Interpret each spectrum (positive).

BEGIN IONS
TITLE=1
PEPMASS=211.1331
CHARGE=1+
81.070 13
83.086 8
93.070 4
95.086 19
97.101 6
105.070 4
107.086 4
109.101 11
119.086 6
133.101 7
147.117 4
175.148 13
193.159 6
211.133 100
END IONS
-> Composition C12H19O3+; not identified further. Estimated probability 1.00. It comes off at 9.3 min.
Peak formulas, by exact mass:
  211.133 C12H19O3+ (precursor)
  147.117 C11H15+
  133.101 C10H13+
  119.086 C9H11+
  109.101 C8H13+
  107.086 C8H11+
  105.070 C8H9+
  97.101 C7H13+
  95.086 C7H11+
  93.070 C7H9+
  83.086 C6H11+
  81.070 C6H9+

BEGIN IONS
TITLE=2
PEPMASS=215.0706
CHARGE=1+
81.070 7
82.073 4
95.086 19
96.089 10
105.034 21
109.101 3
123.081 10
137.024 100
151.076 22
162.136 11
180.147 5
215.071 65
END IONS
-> Ion C13H11O3+, likely [M+H]+ of C13H10O3; structure open. Estimated probability 0.98. It comes off at 8.5 min.
Peak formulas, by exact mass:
  215.071 C13H11O3+ (precursor)
  137.024 C7H5O3+
  105.034 C7H5O+

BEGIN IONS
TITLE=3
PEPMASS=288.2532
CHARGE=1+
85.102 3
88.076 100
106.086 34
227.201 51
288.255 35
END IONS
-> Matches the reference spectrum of Lauryl diethanolamide. Formula C16H33NO3, ion [M+H]+, structure CCCCCCCCCCCC(=O)N(CCO)CCO. The spectrum does not place double bonds or branches. Class: Fatty Acyls. It comes off at 9.1 min.
Peak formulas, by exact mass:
  288.255 C16H34NO3+ (precursor)
  227.201 C14H27O2+
  106.086 C4H12NO2+
  88.076 C4H10NO+
  85.102 C6H13+

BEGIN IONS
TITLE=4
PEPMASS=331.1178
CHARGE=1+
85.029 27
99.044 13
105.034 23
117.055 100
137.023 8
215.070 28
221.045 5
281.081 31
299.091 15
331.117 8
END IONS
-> Ion C18H19O6+, likely [M+H]+ of C18H18O6; structure open. Likely class: Benzene and substituted derivatives. Estimated probability 0.99. It comes off at 9.1 min.
Peak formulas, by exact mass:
  331.117 C18H19O6+ (precursor)
  299.091 C17H15O5+
  281.081 C17H13O4+
  221.045 C11H9O5+
  215.070 C13H11O3+
  137.023 C7H5O3+
  117.055 C5H9O3+
  105.034 C7H5O+
  99.044 C5H7O2+
  85.029 C4H5O2+

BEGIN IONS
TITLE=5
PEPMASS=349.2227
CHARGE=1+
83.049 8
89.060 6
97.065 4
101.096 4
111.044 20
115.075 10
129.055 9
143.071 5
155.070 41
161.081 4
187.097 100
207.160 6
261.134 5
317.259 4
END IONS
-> Ion C17H33O7+, likely [M+H]+ of C17H32O7; structure open. Estimated probability 0.99. It comes off at 9.3 min.
Peak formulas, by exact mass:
  261.134 C12H21O6+
  207.160 C10H23O4+
  187.097 C9H15O4+
  161.081 C7H13O4+
  155.070 C8H11O3+
  143.071 C7H11O3+
  129.055 C6H9O3+
  115.075 C6H11O2+
  111.044 C6H7O2+
  101.096 C6H13O+
  89.060 C4H9O2+
  83.049 C5H7O+

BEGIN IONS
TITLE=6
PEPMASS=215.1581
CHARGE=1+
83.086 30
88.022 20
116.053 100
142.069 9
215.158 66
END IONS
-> Ion C11H23N2S+, likely [M+H]+ of C11H22N2S; structure open. Estimated probability 0.95. It comes off at 9.3 min.
Peak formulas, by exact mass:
  215.158 C11H23N2S+ (precursor)
  142.069 C7H12NS+
  116.053 C5H10NS+
  88.022 C3H6NS+
  83.086 C6H11+

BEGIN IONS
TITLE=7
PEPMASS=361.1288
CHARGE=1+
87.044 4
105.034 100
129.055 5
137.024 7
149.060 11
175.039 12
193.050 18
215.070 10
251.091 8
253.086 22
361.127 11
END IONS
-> Ion C19H21O7+, likely [M+H]+ of C19H20O7; structure open. Estimated probability 0.99. It comes off at 9.0 min.
Peak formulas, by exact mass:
  361.127 C19H21O7+ (precursor)
  253.086 C16H13O3+
  251.091 C13H15O5+
  215.070 C13H11O3+
  193.050 C10H9O4+
  175.039 C10H7O3+
  149.060 C9H9O2+
  137.024 C7H5O3+
  129.055 C6H9O3+
  105.034 C7H5O+
  87.044 C4H7O2+

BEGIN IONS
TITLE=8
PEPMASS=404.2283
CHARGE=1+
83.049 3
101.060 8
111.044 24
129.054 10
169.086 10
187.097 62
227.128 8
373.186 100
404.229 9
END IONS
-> Best ion formula, uncertain: C19H34NO8+. Estimated probability 0.75. It comes off at 9.0 min.
Peak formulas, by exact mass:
  404.229 C19H34NO8+ (precursor)
  373.186 C18H29O8+
  227.128 C12H19O4+
  187.097 C9H15O4+
  169.086 C9H13O3+
  129.054 C6H9O3+
  111.044 C6H7O2+
  101.060 C5H9O2+

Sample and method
Source given for the study: environmental samples
Instrument: Q Exactive
Preparation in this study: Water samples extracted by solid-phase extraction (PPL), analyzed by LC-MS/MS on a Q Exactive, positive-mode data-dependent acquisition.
Extract: solid-phase extraction (PPL)
Setting: coral reef, Moorea
Material: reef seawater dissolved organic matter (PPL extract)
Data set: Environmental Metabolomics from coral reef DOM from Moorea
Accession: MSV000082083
